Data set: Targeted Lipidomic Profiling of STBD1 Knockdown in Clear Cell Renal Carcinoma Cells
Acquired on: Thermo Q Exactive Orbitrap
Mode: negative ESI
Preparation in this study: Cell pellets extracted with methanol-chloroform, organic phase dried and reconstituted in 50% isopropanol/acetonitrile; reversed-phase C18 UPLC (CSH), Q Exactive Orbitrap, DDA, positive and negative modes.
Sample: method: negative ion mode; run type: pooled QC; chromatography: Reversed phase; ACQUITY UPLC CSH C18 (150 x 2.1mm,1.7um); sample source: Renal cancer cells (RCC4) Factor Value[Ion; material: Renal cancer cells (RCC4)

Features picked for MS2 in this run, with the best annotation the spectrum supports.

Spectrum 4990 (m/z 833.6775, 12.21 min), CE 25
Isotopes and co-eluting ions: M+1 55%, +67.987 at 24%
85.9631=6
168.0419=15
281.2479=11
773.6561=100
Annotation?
Lipid: SM 40:0;O2 (C45H93N2O6P, [M+HCOO]-).
Peak formulas, by exact mass: 168.0419: C8H8O4-•; 281.2479: C18H33O2-; 773.6561: C44H90N2O6P-

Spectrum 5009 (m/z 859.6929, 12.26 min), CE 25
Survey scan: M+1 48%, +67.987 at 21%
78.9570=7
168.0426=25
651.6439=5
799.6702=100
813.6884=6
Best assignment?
Fragments are those of a sphingomyelin. Mass fits SM 42:1;O2, C47H95N2O6P, as [M+HCOO]-.
Peak formulas, by exact mass: 168.0426: C4H11NO4P-; 651.6439: C46H83O-; 799.6702: C46H92N2O6P-

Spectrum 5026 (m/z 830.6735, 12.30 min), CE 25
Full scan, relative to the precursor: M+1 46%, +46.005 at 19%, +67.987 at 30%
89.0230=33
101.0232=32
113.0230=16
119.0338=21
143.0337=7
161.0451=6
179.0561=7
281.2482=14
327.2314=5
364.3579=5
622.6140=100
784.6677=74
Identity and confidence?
Ion formula C47H92NO10-; adduct and structure open. Class: Sphingolipids.
Peak formulas, by exact mass: 161.0451: C6H9O5-; 179.0561: C6H11O6-; 281.2482: C18H33O2-; 364.3579: C24H46NO-; 622.6140: C40H80NO3-; 784.6677: C46H90NO8-

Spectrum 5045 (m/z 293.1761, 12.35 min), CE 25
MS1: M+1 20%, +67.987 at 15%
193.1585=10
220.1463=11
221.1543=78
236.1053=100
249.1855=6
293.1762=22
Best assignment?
Ion formula C17H25O4-; adduct and structure open.
Peak formulas, by exact mass: 220.1463: C14H20O2-•; 221.1543: C14H21O2-; 236.1053: C13H16O4-•; 249.1855: C16H25O2-; 293.1762: C17H25O4- precursor

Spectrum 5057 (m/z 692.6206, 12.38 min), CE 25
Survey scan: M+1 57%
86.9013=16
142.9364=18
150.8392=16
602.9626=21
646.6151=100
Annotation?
Ion formula C43H82NO5-; adduct and structure open. Class: Sphingolipids.
Peak formulas, by exact mass: 646.6151: C42H80NO3-

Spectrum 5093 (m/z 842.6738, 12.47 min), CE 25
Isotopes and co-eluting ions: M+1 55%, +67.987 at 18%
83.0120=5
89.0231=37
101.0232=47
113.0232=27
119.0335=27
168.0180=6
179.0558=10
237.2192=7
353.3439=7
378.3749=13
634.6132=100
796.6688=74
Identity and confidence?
Ion formula C48H92NO10-; adduct and structure open.
Peak formulas, by exact mass: 179.0558: C6H11O6-; 378.3749: C25H48NO-; 634.6132: C41H80NO3-; 796.6688: C47H90NO8-

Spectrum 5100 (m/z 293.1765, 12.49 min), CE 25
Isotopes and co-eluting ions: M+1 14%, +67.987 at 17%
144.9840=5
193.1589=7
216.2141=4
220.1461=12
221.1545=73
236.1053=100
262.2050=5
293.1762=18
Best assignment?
Likely formula C17H26O4 ([M-H]-, ion C17H25O4-).
Structure candidates for C17H26O4 [M-H]-, most likely first: 37% CC(C)(C)C1=CC(O)(CCC(=O)O)C=C(C(C)(C)C)C1=O; 4% CCOC(=O)C1=CC(O)(C(C)(C)C)C(=O)C(C(C)(C)C)=C1; 4% (3,5-ditert-butyl-4-hydroxyphenyl) 3-hydroxypropanoate, CC(C)(C)c1cc(OC(=O)CCO)cc(C(C)(C)C)c1O; 55% not listed
Peak formulas, by exact mass: 193.1589: C13H21O-; 220.1461: C14H20O2-•; 221.1545: C14H21O2-; 236.1053: C13H16O4-•; 293.1762: C17H25O4- precursor

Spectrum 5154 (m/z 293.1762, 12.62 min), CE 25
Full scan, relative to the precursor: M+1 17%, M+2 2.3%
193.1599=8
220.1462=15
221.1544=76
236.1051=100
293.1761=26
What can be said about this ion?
Ion formula C17H25O4-; adduct and structure open.
Peak formulas, by exact mass: 193.1599: C13H21O-; 220.1462: C14H20O2-•; 221.1544: C14H21O2-; 236.1051: C13H16O4-•; 293.1761: C17H25O4- precursor

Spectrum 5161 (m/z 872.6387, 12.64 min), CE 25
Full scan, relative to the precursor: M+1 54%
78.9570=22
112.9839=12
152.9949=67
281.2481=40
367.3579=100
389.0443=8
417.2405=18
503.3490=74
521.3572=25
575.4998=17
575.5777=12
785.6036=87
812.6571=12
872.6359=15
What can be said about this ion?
phosphatidylserine; PS 18:1_24:0; C48H92NO10P; [M-H]-.
Peak formulas, by exact mass: 152.9949: C3H6O5P-; 281.2481: C18H33O2-; 367.3579: C24H47O2-; 417.2405: C21H38O6P-; 575.5777: C39H75O2-; 872.6359: C48H91NO10P- precursor

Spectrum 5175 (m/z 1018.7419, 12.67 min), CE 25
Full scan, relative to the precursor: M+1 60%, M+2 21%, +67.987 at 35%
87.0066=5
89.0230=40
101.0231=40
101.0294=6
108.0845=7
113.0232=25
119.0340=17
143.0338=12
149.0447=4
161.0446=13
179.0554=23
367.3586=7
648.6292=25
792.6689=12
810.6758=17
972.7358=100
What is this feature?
Ion formula C55H104NO15-; adduct and structure open. Class: Sphingolipids.
Peak formulas, by exact mass: 119.0340: C4H7O4-; 149.0447: C5H9O5-; 161.0446: C6H9O5-; 179.0554: C6H11O6-; 367.3586: C24H47O2-; 648.6292: C42H82NO3-; 810.6758: C52H90O6-•; 972.7358: C54H102NO13-

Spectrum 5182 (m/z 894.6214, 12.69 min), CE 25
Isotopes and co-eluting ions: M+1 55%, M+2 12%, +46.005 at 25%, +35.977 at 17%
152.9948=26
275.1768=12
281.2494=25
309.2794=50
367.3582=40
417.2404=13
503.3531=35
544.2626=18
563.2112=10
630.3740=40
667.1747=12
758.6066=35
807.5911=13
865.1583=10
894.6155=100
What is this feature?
[M+Na-2H]- of PS 42:1, C48H92NO10P. Another ion of the same compound would help confirm this.
Peak formulas, by exact mass: 281.2494: C18H33O2-; 309.2794: C20H37O2-; 367.3582: C24H47O2-; 630.3740: C30H58NNaO9P-; 758.6066: C43H85NO7P-; 807.5911: C47H84O8P-; 894.6155: C48H90NNaO10P- precursor

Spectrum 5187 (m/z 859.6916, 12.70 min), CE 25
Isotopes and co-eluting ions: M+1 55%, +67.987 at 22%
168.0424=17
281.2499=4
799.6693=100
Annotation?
sphingomyelin; SM 42:1;O2; C47H95N2O6P; [M+HCOO]-.
Peak formulas, by exact mass: 168.0424: C4H11NO4P-; 799.6693: C46H92N2O6P-

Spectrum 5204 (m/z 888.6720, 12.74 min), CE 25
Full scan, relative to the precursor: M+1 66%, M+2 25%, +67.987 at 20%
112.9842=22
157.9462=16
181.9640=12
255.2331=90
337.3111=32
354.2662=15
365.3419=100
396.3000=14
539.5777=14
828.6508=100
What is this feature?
PC 16:0_24:1, C48H94NO8P, [M+HCOO]-; phosphatidylcholine by its class-specific fragments.
Peak formulas, by exact mass: 255.2331: C16H31O2-; 337.3111: C22H41O2-; 365.3419: C24H45O2-; 539.5777: C36H75O2-; 828.6508: C47H91NO8P-

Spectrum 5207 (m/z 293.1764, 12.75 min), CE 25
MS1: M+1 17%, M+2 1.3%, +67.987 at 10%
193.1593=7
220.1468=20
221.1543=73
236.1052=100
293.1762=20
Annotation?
Ion formula C17H25O4-; adduct and structure open.
Peak formulas, by exact mass: 193.1593: C13H21O-; 220.1468: C14H20O2-•; 221.1543: C14H21O2-; 236.1052: C13H16O4-•; 293.1762: C17H25O4- precursor

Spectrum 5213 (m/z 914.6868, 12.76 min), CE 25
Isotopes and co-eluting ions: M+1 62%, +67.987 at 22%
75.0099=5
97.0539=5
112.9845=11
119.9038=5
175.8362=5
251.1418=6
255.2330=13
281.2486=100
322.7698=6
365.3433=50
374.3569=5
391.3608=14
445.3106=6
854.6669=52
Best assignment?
Level 3: PC 18:1_24:1 | C50H96NO8P | [M+HCOO]-.
Peak formulas, by exact mass: 251.1418: C11H24O4P-; 255.2330: C16H31O2-; 281.2486: C18H33O2-; 365.3433: C24H45O2-; 445.3106: C31H41O2-

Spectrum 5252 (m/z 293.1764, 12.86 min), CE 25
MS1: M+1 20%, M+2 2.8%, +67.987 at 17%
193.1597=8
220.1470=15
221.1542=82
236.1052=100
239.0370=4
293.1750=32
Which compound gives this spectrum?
Likely formula C17H26O4 ([M-H]-, ion C17H25O4-).
Structure candidates for C17H26O4 [M-H]-, most likely first: 37% CC(C)(C)C1=CC(O)(CCC(=O)O)C=C(C(C)(C)C)C1=O; 4% CCOC(=O)C1=CC(O)(C(C)(C)C)C(=O)C(C(C)(C)C)=C1; 4% (3,5-ditert-butyl-4-hydroxyphenyl) 3-hydroxypropanoate, CC(C)(C)c1cc(OC(=O)CCO)cc(C(C)(C)C)c1O; 55% not listed
Peak formulas, by exact mass: 193.1597: C13H21O-; 220.1470: C14H20O2-•; 221.1542: C14H21O2-; 236.1052: C13H16O4-•; 293.1750: C17H25O4- precursor

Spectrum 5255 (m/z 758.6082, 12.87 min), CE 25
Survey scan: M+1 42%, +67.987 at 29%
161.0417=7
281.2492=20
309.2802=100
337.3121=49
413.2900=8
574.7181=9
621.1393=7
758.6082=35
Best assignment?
Ion formula C43H85NO7P-; adduct and structure open. Class: Glycerophospholipids.
Peak formulas, by exact mass: 281.2492: C18H33O2-; 309.2802: C20H37O2-; 337.3121: C22H41O2-; 758.6082: C43H85NO7P- precursor

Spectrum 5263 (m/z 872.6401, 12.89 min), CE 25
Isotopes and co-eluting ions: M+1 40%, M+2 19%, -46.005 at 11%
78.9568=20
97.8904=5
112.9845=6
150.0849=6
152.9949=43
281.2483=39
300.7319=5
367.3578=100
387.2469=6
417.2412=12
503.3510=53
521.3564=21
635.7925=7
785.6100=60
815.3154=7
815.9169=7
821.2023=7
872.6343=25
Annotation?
Level 3: PS 18:1_24:0 | C48H92NO10P | [M-H]-.
Peak formulas, by exact mass: 152.9949: C3H6O5P-; 281.2483: C18H33O2-; 367.3578: C24H47O2-; 417.2412: C21H38O6P-; 503.3510: C27H52O6P-; 872.6343: C48H91NO10P- precursor

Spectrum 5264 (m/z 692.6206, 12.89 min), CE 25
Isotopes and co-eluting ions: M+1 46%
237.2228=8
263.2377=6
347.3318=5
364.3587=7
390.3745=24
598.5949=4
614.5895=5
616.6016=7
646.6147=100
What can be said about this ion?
Ion formula C43H82NO5-; adduct and structure open. Class: Sphingolipids.
Peak formulas, by exact mass: 237.2228: C16H29O-; 263.2377: C18H31O-; 347.3318: C24H43O-; 364.3587: C24H46NO-; 390.3745: C26H48NO-; 614.5895: C41H76NO2-; 646.6147: C42H80NO3-

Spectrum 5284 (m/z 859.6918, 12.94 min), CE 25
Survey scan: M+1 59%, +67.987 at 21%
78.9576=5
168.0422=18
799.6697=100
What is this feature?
sphingomyelin; SM 42:1;O2; C47H95N2O6P; [M+HCOO]-.
Peak formulas, by exact mass: 168.0422: C4H11NO4P-; 799.6697: C46H92N2O6P-
